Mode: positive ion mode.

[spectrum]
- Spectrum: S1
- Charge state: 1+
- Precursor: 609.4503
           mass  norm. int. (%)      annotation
       609.4510              45 C39H61O5+ (precursor)
       349.2372              54     C21H33O4+
       331.2265              41     C21H31O3+
       135.1169              47       C10H15+
       123.0441             100       C7H7O2+
       121.1012              57        C9H13+
       109.1012              79        C8H13+
       107.0855              58        C8H11+
        95.0855              90        C7H11+
        81.0699              87         C6H9+
Annotation: Best formula C39H60O5 as [M+H]+; not identified further. Eluted at 10.0 min.

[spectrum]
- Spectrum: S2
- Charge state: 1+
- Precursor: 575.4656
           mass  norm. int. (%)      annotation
       279.2319              38     C18H31O2+
       165.1274              31      C11H17O+
       163.0389              58       C9H7O3+
       147.1168              54       C11H15+
       123.1168              44        C9H15+
       109.1012              45        C8H13+
        95.0855              90        C7H11+
        81.0699             100         C6H9+
        69.0700              29         C5H9+
        67.0544              62         C5H7+
Annotation: Level 4: C36H62O5 | [M+H]+. Eluted at 8.5 min.

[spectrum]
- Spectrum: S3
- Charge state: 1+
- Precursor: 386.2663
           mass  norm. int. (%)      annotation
       386.2670             100 C22H37NNaO3+ (precursor)
       369.2789              10
       368.2592               8
       247.1671              14   C14H24NaO2+
       214.1075              11
       187.1482              12       C14H19+
       109.1013              11        C8H13+
        95.0856              10        C7H11+
        81.0700               8         C6H9+
        60.0447               8       C2H6NO+
Annotation: The ion is C22H37NNaO3+. This ion alone may not settle the call. Eluted at 7.4 min.

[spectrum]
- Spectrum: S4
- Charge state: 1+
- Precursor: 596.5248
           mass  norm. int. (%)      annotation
       543.4780               7 C36H63O3+ (2 H2O + NH3 lost)
       279.2320              12     C18H31O2+
       174.0406             100      C6H8NO5+
       165.0912               8     C10H13O2+
       135.1169               7       C10H15+
       121.1011               8        C9H13+
       109.1012               8        C8H13+
        95.0856              12        C7H11+
        81.0700              13         C6H9+
        69.0700               7         C5H9+
Annotation: The ion is C36H70NO5+. Likely class: Fatty Acyls. Eluted at 10.3 min.

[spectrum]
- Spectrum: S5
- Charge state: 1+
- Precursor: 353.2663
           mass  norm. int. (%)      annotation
       353.2663             100 C19H38NaO4+ (precursor)
       261.2214              17 C18H29O+ (CH9NaO3 lost)
       243.2108               7       C18H27+
       137.0962              10       C9H13O+
       121.1012               7        C9H13+
       109.1012              10        C8H13+
        95.0856              14        C7H11+
        93.0700               8         C7H9+
        81.0699              14         C6H9+
        67.0544              10         C5H7+
Annotation: Likely formula C19H38O4 ([M+Na]+, ion C19H38NaO4+). This ion alone may not settle the call. Eluted at 6.9 min.

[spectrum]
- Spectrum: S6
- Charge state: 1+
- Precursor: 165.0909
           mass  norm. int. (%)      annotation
       165.0910             100 C10H13O2+ (precursor)
       148.0866               4
       137.0962              19 C9H13O+ (CO lost)
       124.0394               5
       123.0999               4
       122.0964              23
       119.0856               5 C9H11+ (CH2O2 lost)
       109.1012               6 C8H13+ (C2O2 lost)
       106.0732               8
       105.0699              46 C8H9+ (C2H4O2 lost)
Annotation: The ion is C10H13O2+. Eluted at 9.1 min.

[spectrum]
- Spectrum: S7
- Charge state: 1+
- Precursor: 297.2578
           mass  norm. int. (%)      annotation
       297.2577             100 C22H33+ (precursor)
       279.2318              12
       256.2636              20
       161.1324              12       C12H17+
       159.1168              12       C12H15+
       147.1169              19       C11H15+
       135.1168              14       C10H15+
       109.1012              14        C8H13+
        95.0855              22        C7H11+
        81.0700              15         C6H9+
Annotation: The ion is C22H33+. Eluted at 10.5 min.

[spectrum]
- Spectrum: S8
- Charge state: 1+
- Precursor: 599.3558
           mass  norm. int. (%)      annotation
       599.3565             100 C33H52NaO8+ (precursor)
       340.2534               1
       339.2505               8   C18H36NaO4+
       321.2398               1   C18H34NaO3+
       301.0681               5   C14H14NaO6+
       284.0613               1
       283.0577              14   C14H12NaO5+
       265.0471               1
       257.0785               5   C13H14NaO4+
        95.0856               1        C7H11+
Annotation: Likely formula C33H52O8 ([M+Na]+, ion C33H52NaO8+). Eluted at 7.1 min.

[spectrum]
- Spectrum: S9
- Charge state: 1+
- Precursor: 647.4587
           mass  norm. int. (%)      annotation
       647.4587             100 C42H64O3P+ (precursor)
       591.3951               5 C38H56O3P+ (C4H8 lost)
       535.3333               7    C34H48O3P+
       493.4008               4
       441.2915              13
       347.1768              14    C20H28O3P+
       291.1143              11    C16H20O3P+
       235.0516               5    C12H12O3P+
       147.1168              14       C11H15+
        57.0702              15         C4H9+
Annotation: Likely formula C42H63O3P ([M+H]+, ion C42H64O3P+). Eluted at 10.7 min.
Possible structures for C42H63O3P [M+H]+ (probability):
0.30 Irgafos 168, CC(C)(C)c1ccc(OP(Oc2ccc(C(C)(C)C)cc2C(C)(C)C)Oc2ccc(C(C)(C)C)cc2C(C)(C)C)c(C(C)(C)C)c1
0.07 tris(3,5-ditert-butylphenyl) phosphite, CC(C)(C)c1cc(OP(Oc2cc(C(C)(C)C)cc(C(C)(C)C)c2)Oc2cc(C(C)(C)C)cc(C(C)(C)C)c2)cc(C(C)(C)C)c1
0.63 none of these

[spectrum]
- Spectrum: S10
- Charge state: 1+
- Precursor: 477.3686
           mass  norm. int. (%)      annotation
       441.3477               8 C28H45N2O2+ (2 H2O lost)
       429.3474              24 C27H45N2O2+ (CH4O2 lost)
       281.2667              10
       280.2635             100     C18H34NO+
       262.2530              38      C18H32N+
       250.2531               8      C17H32N+
        95.0856              10        C7H11+
        94.0652              20        C6H8N+
        81.0700              11         C6H9+
        67.0544               9         C5H7+
Annotation: Tentative composition C28H49N2O4+. Eluted at 7.3 min.

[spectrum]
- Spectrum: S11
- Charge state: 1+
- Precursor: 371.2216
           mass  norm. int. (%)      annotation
       371.2211             100 C23H31O4+ (precursor)
       197.0444              49
       181.0494              56       C9H9O4+
       179.0338              41       C9H7O4+
       177.1638               8       C13H21+
       147.0651               9      C6H11O4+
       135.1168              19       C10H15+
       109.1012               9        C8H13+
       107.0855              10        C8H11+
        95.0855               8        C7H11+
Annotation: The ion is C23H31O4+. This ion alone may not settle the call. Eluted at 7.6 min.

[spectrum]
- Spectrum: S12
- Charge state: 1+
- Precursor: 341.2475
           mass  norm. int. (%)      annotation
       341.2482              32 C23H33O2+ (precursor)
       205.1224              60     C13H17O2+
       191.1067              10     C12H15O2+
       189.1638               8       C14H21+
       165.0910             100     C10H13O2+
       123.1169              17        C9H15+
       121.0648               9        C8H9O+
       109.1012              11        C8H13+
        95.0856              12        C7H11+
        81.0699              13         C6H9+
Annotation: The ion is C23H33O2+. Eluted at 9.1 min.

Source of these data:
Organism: Alternaria
MS platform: Q Exactive
Preparation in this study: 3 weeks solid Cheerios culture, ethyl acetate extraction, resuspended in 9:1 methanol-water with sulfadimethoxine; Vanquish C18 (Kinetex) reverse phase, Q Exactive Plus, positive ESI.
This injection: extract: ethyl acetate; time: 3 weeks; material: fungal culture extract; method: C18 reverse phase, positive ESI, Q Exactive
Data set: Chemical and Genetic Fungal Diversity
